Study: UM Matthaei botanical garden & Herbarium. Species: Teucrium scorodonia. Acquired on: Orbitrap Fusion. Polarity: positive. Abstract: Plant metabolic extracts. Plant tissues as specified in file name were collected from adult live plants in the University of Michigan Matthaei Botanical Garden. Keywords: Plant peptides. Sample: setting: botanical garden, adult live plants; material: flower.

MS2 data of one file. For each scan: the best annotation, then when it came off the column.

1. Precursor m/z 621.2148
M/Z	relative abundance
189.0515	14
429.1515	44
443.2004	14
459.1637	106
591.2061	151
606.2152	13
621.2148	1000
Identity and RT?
C28H38NaO14+; most likely C28H38O14 as [M+Na]+. No structure assigned. Class: Lignan glycosides. Eluted at 3.9 min.
Annotated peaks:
m/z 621.2148 C28H38NaO14+ precursor
m/z 591.2061 C27H36NaO13+ (loss of CH2O)
m/z 459.1637 C22H28NaO9+ (loss of C6H10O5)
m/z 429.1515 C21H26NaO8+ (loss of C7H12O6)
m/z 189.0515 C9H10NaO3+
Ranked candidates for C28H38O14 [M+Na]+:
COc1cc(C2OCC(O)(Cc3cc(OC)c(OC4OC(CO)C(O)C(O)C4O)c(OC)c3)C2CO)cc(OC)c1O (in silico): 0.08
COc1cc(C2OC(c3cc(OC)c(OC4OC(CO)C(O)C(O)C4O)c(OC)c3)C(CO)C2CO)cc(OC)c1O: 0.08
not listed: 0.84

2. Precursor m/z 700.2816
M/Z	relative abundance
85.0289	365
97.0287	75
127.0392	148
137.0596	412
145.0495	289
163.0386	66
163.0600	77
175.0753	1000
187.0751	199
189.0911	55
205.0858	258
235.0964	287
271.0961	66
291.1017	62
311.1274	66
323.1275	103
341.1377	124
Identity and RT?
Formula C32H42O16, ion [M+NH4]+. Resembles Pinoresinol diglucoside (COc1cc(C2OCC3C(c4ccc(OC5OC(CO)C(O)C(O)C5O)c(OC)c4)OCC23)ccc1OC1OC(CO)C(O)C(O)C1O) but not peak for peak; possibly an isomer. Class: Lignan glycosides. Eluted at 4.3 min.
Annotated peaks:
m/z 341.1377 C20H21O5+
m/z 323.1275 C20H19O4+
m/z 311.1274 C19H19O4+
m/z 291.1017 C19H15O3+
m/z 271.0961 C16H15O4+
m/z 235.0964 C13H15O4+
m/z 205.0858 C12H13O3+
m/z 189.0911 C12H13O2+
m/z 187.0751 C12H11O2+
m/z 175.0753 C11H11O2+
m/z 137.0596 C8H9O2+
m/z 85.0289 C4H5O2+

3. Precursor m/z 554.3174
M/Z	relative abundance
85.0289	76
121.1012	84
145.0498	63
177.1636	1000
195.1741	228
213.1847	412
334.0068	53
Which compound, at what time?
C25H48NO12+; most likely C25H44O12 as [M+NH4]+. No structure assigned. Eluted at 4.0 min.
Annotated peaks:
m/z 213.1847 C13H25O2+
m/z 195.1741 C13H23O+
m/z 177.1636 C13H21+
m/z 145.0498 C6H9O4+
m/z 121.1012 C9H13+
m/z 85.0289 C4H5O2+

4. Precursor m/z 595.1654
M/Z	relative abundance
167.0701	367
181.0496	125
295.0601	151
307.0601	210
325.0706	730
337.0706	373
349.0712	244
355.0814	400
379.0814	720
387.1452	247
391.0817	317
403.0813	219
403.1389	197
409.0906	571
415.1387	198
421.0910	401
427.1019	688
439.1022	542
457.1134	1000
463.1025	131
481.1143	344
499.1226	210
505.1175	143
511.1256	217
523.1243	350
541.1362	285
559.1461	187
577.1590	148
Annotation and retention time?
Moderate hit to Vicenin 2, O=c1cc(-c2ccc(O)cc2)oc2c(C3OC(CO)C(O)C(O)C3O)c(O)c(C3OC(CO)C(O)C(O)C3O)c(O)c12; C27H30O15 as [M+H]+. The formula is firmer than the structure. Alternative with the same formula: 5,7-dihydroxy-3-(4-hydroxyphenyl)-6,8-bis[3,4,5-trihydroxy-6-(hydroxymethyl)oxan-2-yl]chromen-4-one (O=c1c(-c2ccc(O)cc2)coc2c(C3OC(CO)C(O)C(O)C3O)c(O)c(C3OC(CO)C(O)C(O)C3O)c(O)c12). (Phenylpropanoids and polyketides > Flavonoids). Eluted at 3.8 min.
Annotated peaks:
m/z 559.1461 C27H27O13+ (loss of 2 H2O)
m/z 541.1362 C27H25O12+ (loss of 3 H2O)
m/z 523.1243 C27H23O11+ (loss of H8O4)
m/z 511.1256 C26H23O11+ (loss of CH8O4)
m/z 505.1175 C20H25O15+ (loss of C7H6)
m/z 499.1226 C25H23O11+ (loss of C2H8O4)
m/z 481.1143 C25H21O10+ (loss of C2H10O5)
m/z 463.1025 C25H19O9+ (loss of C2H12O6)
m/z 457.1134 C23H21O10+ (loss of C4H10O5)
m/z 427.1019 C22H19O9+ (loss of C5H12O6)
m/z 355.0814 C19H15O7+
m/z 337.0706 C19H13O6+
m/z 325.0706 C18H13O6+
m/z 307.0601 C18H11O5+
m/z 295.0601 C17H11O5+

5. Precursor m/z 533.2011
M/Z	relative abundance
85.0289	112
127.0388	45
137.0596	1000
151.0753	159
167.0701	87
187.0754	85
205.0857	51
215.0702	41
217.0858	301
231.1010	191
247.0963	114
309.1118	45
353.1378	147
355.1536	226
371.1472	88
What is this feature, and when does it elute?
Ion formula C27H33O11+; adduct and structure open. Eluted at 4.1 min.
Annotated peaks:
m/z 355.1536 C21H23O5+ (loss of C6H10O6)
m/z 353.1378 C21H21O5+ (loss of C6H12O6)
m/z 309.1118 C19H17O4+
m/z 247.0963 C14H15O4+
m/z 231.1010 C14H15O3+
m/z 217.0858 C13H13O3+
m/z 215.0702 C13H11O3+
m/z 205.0857 C12H13O3+
m/z 187.0754 C12H11O2+
m/z 167.0701 C9H11O3+
m/z 151.0753 C9H11O2+
m/z 137.0596 C8H9O2+
m/z 127.0388 C6H7O3+
m/z 85.0289 C4H5O2+

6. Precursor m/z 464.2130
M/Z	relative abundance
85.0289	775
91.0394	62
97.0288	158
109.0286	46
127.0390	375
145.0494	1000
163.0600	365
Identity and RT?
C20H34NO11+; most likely C20H30O11 as [M+NH4]+. No structure assigned. Class: Organooxygen compounds. Eluted at 4.0 min.
Annotated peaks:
m/z 163.0600 C6H11O5+
m/z 145.0494 C6H9O4+
m/z 127.0390 C6H7O3+
m/z 109.0286 C6H5O2+
m/z 97.0288 C5H5O2+
m/z 91.0394 C3H7O3+
m/z 85.0289 C4H5O2+
Ranked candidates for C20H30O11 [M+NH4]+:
OCC1OC(OCC2OC(OCCc3ccccc3)C(O)C(O)C2O)C(O)C(O)C1O: 0.13
Phenethyl sophoroside, OCC1OC(OC2C(OCCc3ccccc3)OC(CO)C(O)C2O)C(O)C(O)C1O: 0.07
not listed: 0.80

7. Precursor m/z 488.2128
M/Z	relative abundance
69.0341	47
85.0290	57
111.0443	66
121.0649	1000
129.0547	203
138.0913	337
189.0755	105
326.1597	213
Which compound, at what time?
Ion formula C22H34NO11+; adduct and structure open. Eluted at 3.4 min.
Annotated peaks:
m/z 326.1597 C16H24NO6+ (loss of C6H10O5)
m/z 189.0755 C8H13O5+
m/z 138.0913 C8H12NO+
m/z 129.0547 C6H9O3+
m/z 121.0649 C8H9O+
m/z 111.0443 C6H7O2+
m/z 85.0290 C4H5O2+
m/z 69.0341 C4H5O+

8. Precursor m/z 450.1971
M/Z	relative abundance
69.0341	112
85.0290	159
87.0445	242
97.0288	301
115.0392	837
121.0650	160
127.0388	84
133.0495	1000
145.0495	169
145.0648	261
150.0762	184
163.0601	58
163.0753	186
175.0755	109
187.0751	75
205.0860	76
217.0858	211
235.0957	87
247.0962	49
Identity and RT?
[M+NH4]+ of C19H28O11: osmanthuside H, OCC1(O)COC(OCC2OC(OCCc3ccc(O)cc3)C(O)C(O)C2O)C1O, or an isomer much like it. Eluted at 3.4 min.
Annotated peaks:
m/z 247.0962 C14H15O4+
m/z 235.0957 C13H15O4+
m/z 217.0858 C13H13O3+
m/z 205.0860 C12H13O3+
m/z 187.0751 C12H11O2+
m/z 175.0755 C11H11O2+
m/z 163.0753 C10H11O2+
m/z 163.0601 C6H11O5+
m/z 150.0762 C5H12NO4+
m/z 145.0648 C10H9O+
m/z 145.0495 C6H9O4+
m/z 133.0495 C5H9O4+
m/z 127.0388 C6H7O3+
m/z 121.0650 C8H9O+
m/z 115.0392 C5H7O3+
m/z 97.0288 C5H5O2+
m/z 87.0445 C4H7O2+
m/z 85.0290 C4H5O2+
m/z 69.0341 C4H5O+

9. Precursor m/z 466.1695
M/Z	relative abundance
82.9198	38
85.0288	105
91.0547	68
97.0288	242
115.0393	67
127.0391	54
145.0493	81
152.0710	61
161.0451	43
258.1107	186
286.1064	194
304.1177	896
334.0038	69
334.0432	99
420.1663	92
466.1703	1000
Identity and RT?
Ion formula C22H28NO10+; adduct and structure open. Eluted at 3.8 min.
Annotated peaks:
m/z 466.1703 C22H28NO10+ precursor
m/z 420.1663 C21H26NO8+ (loss of CH2O2)
m/z 304.1177 C16H18NO5+ (loss of C6H10O5)
m/z 286.1064 C16H16NO4+ (loss of C6H12O6)
m/z 258.1107 C12H18O6+•
m/z 161.0451 C6H9O5+
m/z 152.0710 C8H10NO2+
m/z 145.0493 C6H9O4+
m/z 127.0391 C6H7O3+
m/z 115.0393 C5H7O3+
m/z 97.0288 C5H5O2+
m/z 91.0547 C7H7+
m/z 85.0288 C4H5O2+

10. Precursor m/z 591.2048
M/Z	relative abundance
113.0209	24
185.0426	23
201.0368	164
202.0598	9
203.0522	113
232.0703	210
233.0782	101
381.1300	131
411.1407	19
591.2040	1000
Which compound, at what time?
C27H36NaO13+; most likely C27H36O13 as [M+Na]+. No structure assigned. Eluted at 4.5 min.
Annotated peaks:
m/z 591.2040 C27H36NaO13+ precursor
m/z 411.1407 C21H24NaO7+ (loss of C6H12O6)
m/z 381.1300 C20H22NaO6+
m/z 233.0782 C11H14NaO4+
m/z 232.0703 C11H13NaO4+•
m/z 203.0522 C6H12NaO6+
m/z 201.0368 C6H10NaO6+
m/z 185.0426 C6H10NaO5+
m/z 113.0209 C3H6NaO3+
Ranked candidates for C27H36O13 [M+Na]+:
Guaiacylglycerol beta-sinapyl ether 7-O-glucoside, COc1cc(C(OC2OC(CO)C(O)C(O)C2O)C(CO)Oc2c(OC)cc(C=CCO)cc2OC)ccc1O: 0.46
COc1cc(C=CCO)ccc1OC(CO)C(OC1OC(CO)C(O)C(O)C1O)c1cc(OC)c(O)c(OC)c1: 0.13
Citrusin B, COc1cc(C(O)C(CO)Oc2c(OC)cc(C=CCO)cc2OC)ccc1OC1OC(CO)C(O)C(O)C1O: 0.06
not listed: 0.35

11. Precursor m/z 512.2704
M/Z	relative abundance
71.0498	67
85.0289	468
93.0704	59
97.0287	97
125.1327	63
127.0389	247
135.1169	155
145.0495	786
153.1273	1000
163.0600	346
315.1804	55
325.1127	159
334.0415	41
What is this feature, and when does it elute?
C22H42NO12+; most likely C22H38O12 as [M+NH4]+. No structure assigned. Eluted at 4.2 min.
Annotated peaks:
m/z 325.1127 C12H21O10+ (loss of C10H21NO2)
m/z 315.1804 C16H27O6+ (loss of C6H15NO6)
m/z 163.0600 C6H11O5+
m/z 153.1273 C10H17O+
m/z 145.0495 C6H9O4+
m/z 135.1169 C10H15+
m/z 127.0389 C6H7O3+
m/z 125.1327 C9H17+
m/z 97.0287 C5H5O2+
m/z 93.0704 C7H9+
m/z 85.0289 C4H5O2+
m/z 71.0498 C4H7O+

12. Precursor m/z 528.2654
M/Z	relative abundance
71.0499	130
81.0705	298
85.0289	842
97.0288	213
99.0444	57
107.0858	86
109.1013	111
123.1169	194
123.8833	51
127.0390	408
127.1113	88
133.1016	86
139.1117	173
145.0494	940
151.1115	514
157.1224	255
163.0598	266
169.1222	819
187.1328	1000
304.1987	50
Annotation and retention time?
C22H42NO13+; most likely C22H38O13 as [M+NH4]+. No structure assigned. Eluted at 3.6 min.
Annotated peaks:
m/z 187.1328 C10H19O3+
m/z 169.1222 C10H17O2+
m/z 163.0598 C6H11O5+
m/z 157.1224 C9H17O2+
m/z 151.1115 C10H15O+
m/z 145.0494 C6H9O4+
m/z 139.1117 C9H15O+
m/z 133.1016 C10H13+
m/z 127.1113 C8H15O+
m/z 127.0390 C6H7O3+
m/z 123.1169 C9H15+
m/z 109.1013 C8H13+
m/z 107.0858 C8H11+
m/z 99.0444 C5H7O2+
m/z 97.0288 C5H5O2+
m/z 85.0289 C4H5O2+
m/z 81.0705 C6H9+
m/z 71.0499 C4H7O+

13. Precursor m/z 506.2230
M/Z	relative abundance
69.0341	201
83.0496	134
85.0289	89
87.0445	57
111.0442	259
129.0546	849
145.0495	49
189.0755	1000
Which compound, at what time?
C22H36NO12+; most likely C22H32O12 as [M+NH4]+. No structure assigned. Eluted at 4.4 min.
Annotated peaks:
m/z 189.0755 C8H13O5+
m/z 145.0495 C6H9O4+
m/z 129.0546 C6H9O3+
m/z 111.0442 C6H7O2+
m/z 87.0445 C4H7O2+
m/z 85.0289 C4H5O2+
m/z 83.0496 C5H7O+
m/z 69.0341 C4H5O+

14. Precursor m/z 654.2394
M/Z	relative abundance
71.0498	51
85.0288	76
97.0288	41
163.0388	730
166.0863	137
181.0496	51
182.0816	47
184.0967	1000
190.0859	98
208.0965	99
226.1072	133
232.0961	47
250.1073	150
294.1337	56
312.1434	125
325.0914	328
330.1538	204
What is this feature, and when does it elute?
C30H40NO15+; most likely C30H39NO15 as [M+H]+. No structure assigned. Eluted at 3.9 min.
Annotated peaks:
m/z 330.1538 C15H24NO7+
m/z 325.0914 C15H17O8+
m/z 312.1434 C15H22NO6+
m/z 294.1337 C15H20NO5+
m/z 250.1073 C13H16NO4+
m/z 232.0961 C13H14NO3+
m/z 226.1072 C11H16NO4+
m/z 208.0965 C11H14NO3+
m/z 190.0859 C11H12NO2+
m/z 184.0967 C9H14NO3+
m/z 182.0816 C9H12NO3+
m/z 181.0496 C9H9O4+
m/z 166.0863 C9H12NO2+
m/z 163.0388 C9H7O3+
m/z 97.0288 C5H5O2+
m/z 85.0288 C4H5O2+
m/z 71.0498 C4H7O+

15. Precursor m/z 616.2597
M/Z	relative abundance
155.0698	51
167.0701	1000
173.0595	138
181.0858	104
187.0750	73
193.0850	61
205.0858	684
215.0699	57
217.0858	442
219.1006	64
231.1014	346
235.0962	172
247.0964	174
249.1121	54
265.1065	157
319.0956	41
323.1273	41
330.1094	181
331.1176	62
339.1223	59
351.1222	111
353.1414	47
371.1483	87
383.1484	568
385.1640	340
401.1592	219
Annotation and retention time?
C28H42NO14+; most likely C28H38O14 as [M+NH4]+. No structure assigned. Class: Lignan glycosides. Eluted at 3.8 min.
Annotated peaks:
m/z 331.1176 C18H19O6+
m/z 330.1094 C18H18O6+•
m/z 323.1273 C20H19O4+
m/z 319.0956 C20H15O4+
m/z 265.1065 C14H17O5+
m/z 249.1121 C14H17O4+
m/z 247.0964 C14H15O4+
m/z 235.0962 C13H15O4+
m/z 231.1014 C14H15O3+
m/z 217.0858 C13H13O3+
m/z 215.0699 C13H11O3+
m/z 205.0858 C12H13O3+
m/z 187.0750 C12H11O2+
m/z 181.0858 C10H13O3+
m/z 173.0595 C11H9O2+
m/z 167.0701 C9H11O3+
m/z 155.0698 C8H11O3+

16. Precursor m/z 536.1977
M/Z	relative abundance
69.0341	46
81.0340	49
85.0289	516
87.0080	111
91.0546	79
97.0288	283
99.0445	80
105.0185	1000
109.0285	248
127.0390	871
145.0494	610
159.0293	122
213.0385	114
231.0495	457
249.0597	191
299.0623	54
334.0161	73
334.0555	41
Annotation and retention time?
C22H34NO14+; most likely C22H30O14 as [M+NH4]+. No structure assigned. Class: Organooxygen compounds. Eluted at 4.0 min.
Annotated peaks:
m/z 299.0623 C9H15O11+
m/z 249.0597 C9H13O8+
m/z 231.0495 C9H11O7+
m/z 213.0385 C9H9O6+
m/z 159.0293 C6H7O5+
m/z 145.0494 C6H9O4+
m/z 127.0390 C6H7O3+
m/z 109.0285 C6H5O2+
m/z 105.0185 C3H5O4+
m/z 99.0445 C5H7O2+
m/z 97.0288 C5H5O2+
m/z 91.0546 C7H7+
m/z 87.0080 C3H3O3+
m/z 85.0289 C4H5O2+
m/z 81.0340 C5H5O+
m/z 69.0341 C4H5O+

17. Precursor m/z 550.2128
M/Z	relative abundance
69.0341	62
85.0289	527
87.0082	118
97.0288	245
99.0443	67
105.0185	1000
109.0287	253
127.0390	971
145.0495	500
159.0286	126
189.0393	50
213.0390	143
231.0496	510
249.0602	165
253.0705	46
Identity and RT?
C23H36NO14+; most likely C23H32O14 as [M+NH4]+. No structure assigned. Class: Organooxygen compounds. Eluted at 4.3 min.
Annotated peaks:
m/z 253.0705 C12H13O6+
m/z 249.0602 C9H13O8+
m/z 231.0496 C9H11O7+
m/z 213.0390 C9H9O6+
m/z 189.0393 C7H9O6+
m/z 159.0286 C6H7O5+
m/z 145.0495 C6H9O4+
m/z 127.0390 C6H7O3+
m/z 109.0287 C6H5O2+
m/z 105.0185 C3H5O4+
m/z 99.0443 C5H7O2+
m/z 97.0288 C5H5O2+
m/z 87.0082 C3H3O3+
m/z 85.0289 C4H5O2+
m/z 69.0341 C4H5O+

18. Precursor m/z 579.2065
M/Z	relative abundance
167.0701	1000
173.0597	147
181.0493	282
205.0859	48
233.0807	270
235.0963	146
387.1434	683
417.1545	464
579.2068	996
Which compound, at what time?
Ion formula C28H35O13+; adduct and structure open. Class: Lignan glycosides. Eluted at 4.4 min.
Annotated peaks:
m/z 579.2068 C28H35O13+ precursor
m/z 417.1545 C22H25O8+ (loss of C6H10O5)
m/z 387.1434 C21H23O7+ (loss of C7H12O6)
m/z 235.0963 C13H15O4+
m/z 233.0807 C13H13O4+
m/z 205.0859 C12H13O3+
m/z 181.0493 C9H9O4+
m/z 173.0597 C11H9O2+
m/z 167.0701 C9H11O3+
Ranked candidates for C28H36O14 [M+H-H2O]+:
COc1cc(C2OCC3(OC4OC(CO)C(O)C(O)C4O)C(c4cc(OC)c(O)c(OC)c4)OCC23)cc(OC)c1O: 0.15
not listed: 0.85

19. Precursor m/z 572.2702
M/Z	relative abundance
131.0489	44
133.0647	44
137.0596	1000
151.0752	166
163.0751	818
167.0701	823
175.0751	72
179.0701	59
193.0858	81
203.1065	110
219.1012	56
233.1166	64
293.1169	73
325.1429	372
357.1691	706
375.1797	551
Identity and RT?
C27H42NO12+; most likely C27H38O12 as [M+NH4]+. No structure assigned. Class: Lignan glycosides. Eluted at 4.4 min.
Annotated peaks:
m/z 375.1797 C21H27O6+ (loss of C6H15NO6)
m/z 293.1169 C19H17O3+
m/z 233.1166 C14H17O3+
m/z 219.1012 C13H15O3+
m/z 203.1065 C13H15O2+
m/z 193.0858 C11H13O3+
m/z 179.0701 C10H11O3+
m/z 175.0751 C11H11O2+
m/z 167.0701 C9H11O3+
m/z 163.0751 C10H11O2+
m/z 151.0752 C9H11O2+
m/z 137.0596 C8H9O2+
m/z 133.0647 C9H9O+
m/z 131.0489 C9H7O+
Ranked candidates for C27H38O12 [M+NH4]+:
COc1cc(CC(COC2OC(CO)C(O)C(O)C2O)C(CO)Cc2cc(OC)c(O)c(OC)c2)ccc1O (in silico): 0.11
COc1cc(CC(CO)C(COC2OC(CO)C(O)C(O)C2O)Cc2cc(OC)c(O)c(OC)c2)ccc1O (in silico): 0.06
not listed: 0.83

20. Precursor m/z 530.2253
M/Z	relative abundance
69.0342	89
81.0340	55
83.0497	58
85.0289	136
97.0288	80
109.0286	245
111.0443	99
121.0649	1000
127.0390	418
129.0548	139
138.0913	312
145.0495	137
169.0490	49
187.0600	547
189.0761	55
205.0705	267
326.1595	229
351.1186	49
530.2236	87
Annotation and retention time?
C24H36NO12+; most likely C24H35NO12 as [M+H]+. No structure assigned. Eluted at 1.9 min.
Annotated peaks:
m/z 530.2236 C24H36NO12+ precursor
m/z 326.1595 C16H24NO6+
m/z 205.0705 C8H13O6+
m/z 189.0761 C8H13O5+
m/z 187.0600 C8H11O5+
m/z 169.0490 C8H9O4+
m/z 145.0495 C6H9O4+
m/z 138.0913 C8H12NO+
m/z 129.0548 C6H9O3+
m/z 127.0390 C6H7O3+
m/z 121.0649 C8H9O+
m/z 111.0443 C6H7O2+
m/z 109.0286 C6H5O2+
m/z 97.0288 C5H5O2+
m/z 85.0289 C4H5O2+
m/z 83.0497 C5H7O+
m/z 81.0340 C5H5O+
m/z 69.0342 C4H5O+
